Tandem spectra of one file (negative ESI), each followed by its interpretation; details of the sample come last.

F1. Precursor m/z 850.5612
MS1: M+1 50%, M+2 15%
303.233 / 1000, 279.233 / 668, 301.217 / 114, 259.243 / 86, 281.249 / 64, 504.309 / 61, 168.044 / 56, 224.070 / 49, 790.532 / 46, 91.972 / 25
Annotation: Ion C47H81NO10P-, likely [M+HCOO]- of C46H80NO8P; structure open. Class: Glycerophospholipids. Estimated probability 0.95. Eluted at 472 s. CE 27.5.
Peak formulas, by exact mass: 168.044 C4H11NO4P-; 224.070 C7H15NO5P-; 259.243 C19H31-; 279.233 C18H31O2-; 281.249 C18H33O2-; 301.217 C20H29O2-; 303.233 C20H31O2-; 504.309 C25H47NO7P-

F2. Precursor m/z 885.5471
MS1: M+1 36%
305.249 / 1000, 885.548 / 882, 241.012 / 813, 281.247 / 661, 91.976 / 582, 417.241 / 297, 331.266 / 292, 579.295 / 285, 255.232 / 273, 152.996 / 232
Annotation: phosphatidylinositol; PI 38:4; C47H83O13P; [M-H]-. Eluted at 544 s. CE 27.5.
Peak formulas, by exact mass: 152.996 C3H6O5P-; 241.012 C6H10O8P-; 255.232 C16H31O2-; 281.247 C18H33O2-; 305.249 C20H33O2-; 331.266 C22H35O2-; 579.295 C27H48O11P-; 885.548 precursor

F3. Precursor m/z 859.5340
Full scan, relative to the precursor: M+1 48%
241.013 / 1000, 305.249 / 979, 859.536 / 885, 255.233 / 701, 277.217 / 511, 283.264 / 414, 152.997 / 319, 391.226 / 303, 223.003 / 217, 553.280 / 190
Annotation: phosphatidylinositol; PI 36:3; C45H81O13P; [M-H]-. Eluted at 551 s. CE 27.5.
Peak formulas, by exact mass: 152.997 C3H6O5P-; 241.013 C6H10O8P-; 255.233 C16H31O2-; 277.217 C18H29O2-; 283.264 C18H35O2-; 305.249 C20H33O2-; 391.226 C19H36O6P-; 553.280 C25H46O11P-; 859.536 precursor

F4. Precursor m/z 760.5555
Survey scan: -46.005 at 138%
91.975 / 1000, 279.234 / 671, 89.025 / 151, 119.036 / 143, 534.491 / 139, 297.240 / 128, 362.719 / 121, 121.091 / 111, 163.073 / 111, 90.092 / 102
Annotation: Ion formula C41H78NO11-; adduct and structure open. Class: Sphingolipids. This ion alone may not settle the call. Estimated probability 0.96. Eluted at 505 s. CE 27.5.
Peak formulas, by exact mass: 89.025 C3H5O3-; 90.092 C4H12NO-; 119.036 C4H7O4-; 279.234 C18H31O2-; 534.491 C34H64NO3-

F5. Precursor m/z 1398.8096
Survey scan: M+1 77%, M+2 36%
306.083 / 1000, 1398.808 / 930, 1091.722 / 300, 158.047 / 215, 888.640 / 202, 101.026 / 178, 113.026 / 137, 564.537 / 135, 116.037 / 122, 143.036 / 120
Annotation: Ion formula C67H120N3O27-; adduct and structure open. Class: Sphingolipids. Estimated probability 0.95. Eluted at 522 s. CE 27.5.
Peak formulas, by exact mass: 101.026 C4H5O3-; 113.026 C5H5O3-; 116.037 C4H6NO3-; 143.036 C6H7O4-; 158.047 C6H8NO4-; 306.083 C11H16NO9-; 1398.808 precursor

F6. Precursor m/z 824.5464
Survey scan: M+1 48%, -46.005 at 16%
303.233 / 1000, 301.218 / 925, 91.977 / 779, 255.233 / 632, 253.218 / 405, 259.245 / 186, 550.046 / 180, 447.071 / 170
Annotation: Ion formula C45H79NO10P-; adduct and structure open. Class: Glycerophospholipids. Estimated probability 1.00. Eluted at 492 s. CE 27.5.
Peak formulas, by exact mass: 253.218 C16H29O2-; 255.233 C16H31O2-; 259.245 C19H31-; 301.218 C20H29O2-; 303.233 C20H31O2-

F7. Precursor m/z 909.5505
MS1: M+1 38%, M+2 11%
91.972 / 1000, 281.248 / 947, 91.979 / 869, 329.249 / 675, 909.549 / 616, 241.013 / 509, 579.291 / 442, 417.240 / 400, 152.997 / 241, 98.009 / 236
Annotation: Level 3: PI 18:1_22:5 | C49H83O13P | [M-H]-. Eluted at 522 s. CE 27.5.
Peak formulas, by exact mass: 152.997 C3H6O5P-; 241.013 C6H10O8P-; 281.248 C18H33O2-; 329.249 C22H33O2-; 579.291 C27H48O11P-; 909.549 precursor

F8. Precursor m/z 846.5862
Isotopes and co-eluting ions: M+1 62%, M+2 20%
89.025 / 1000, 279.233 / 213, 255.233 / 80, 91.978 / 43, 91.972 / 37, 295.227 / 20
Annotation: Not annotated. Eluted at 540 s. CE 27.5.

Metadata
Organism: Mus musculus
Mass spectrometer: Thermo Q Exactive Orbitrap
This injection: medium: linoleic acid-enriched diet; treatment: dimethyl fumarate; material: blood plasma; chromatography: Reversed phase; Thermo Acclaim C30 (150 x 2.1mm,3um); diet: LA; sample source: Plasma
Dataset: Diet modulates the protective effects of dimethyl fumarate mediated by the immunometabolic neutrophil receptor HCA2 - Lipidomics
